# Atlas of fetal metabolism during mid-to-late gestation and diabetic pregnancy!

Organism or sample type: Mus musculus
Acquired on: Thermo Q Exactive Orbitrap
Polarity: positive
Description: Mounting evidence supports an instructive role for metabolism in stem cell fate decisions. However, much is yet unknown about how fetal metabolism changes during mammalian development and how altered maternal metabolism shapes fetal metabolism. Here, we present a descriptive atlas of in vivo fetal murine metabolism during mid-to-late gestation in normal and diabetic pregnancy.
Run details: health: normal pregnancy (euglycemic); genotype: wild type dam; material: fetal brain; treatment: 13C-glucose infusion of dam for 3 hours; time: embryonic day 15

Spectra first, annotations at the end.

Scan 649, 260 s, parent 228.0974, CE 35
strong (>30%): 112.0508 [C4H6N3O+] 110.0716 [C5H8N3+] 156.0767 [C6H10N3O2+ (loss of C3H4O2)]
medium (5-30%): 182.0923 [C8H12N3O2+ (loss of CH2O2)] 228.0990 [C9H14N3O4+ (precursor)]
weak (<5%): 210.1125
Scan 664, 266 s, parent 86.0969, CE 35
strong (>30%): 86.0969 [C5H12N+ (precursor)]
medium (5-30%): 69.0708 [C5H9+ (loss of NH3)]
weak (<5%): 83.9422 57.0345
Scan 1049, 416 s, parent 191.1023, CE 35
strong (>30%): 174.0759 [C7H12NO4+ (loss of NH3)] 62.0608 [C2H8NO+] 128.0706 [C6H10NO2+ (loss of CH5NO2)] 84.0449 [C4H6NO+] 130.0499 [C5H8NO3+ (loss of C2H7NO)]
medium (5-30%): 173.0920 191.1026 [C7H15N2O4+ (precursor)] 127.0863 59.0499 156.0652
weak (<5%): 102.0555 [C4H8NO2+ (loss of C3H7NO2)] 145.0971 [C6H13N2O2+ (loss of CH2O2)]
Scan 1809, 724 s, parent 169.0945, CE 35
strong (>30%): 169.0948 [C6H14N2NaO2+ (precursor)]
medium (5-30%): 152.0685 [C6H11NNaO2+ (loss of NH3)]
weak (<5%): 151.0843 [C6H12N2NaO+ (loss of H2O)]

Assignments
649 (228.0974): Ion C9H14N3O4+, likely [M+H]+ of C9H13N3O4; structure open. Likely class: Pyrimidine nucleosides.
Chance of each structure for C9H13N3O4 [M+H]+: Deoxycytidine, N=c1ccn(C2CC(O)C(CO)O2)c(O)n1: 39%; Nc1ccn(C2COC(CO)CO2)c(=O)n1: 4%; not listed: 57%
664 (86.0969): Composition C5H12N+; not identified further. Possibly formed in the source.
1049 (191.1023): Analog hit: Glutamylglycine | NC(CCC(=O)NCC(=O)O)C(=O)O | [M+H]+ | delta -13.9793 | +H2 -O. Formula C7H14N2O4, [M+H]+. Suggests a carbonyl reduced to CH2. The formula is firmer than the structure.
1809 (169.0945): Composition C6H14N2NaO2+; not identified further.
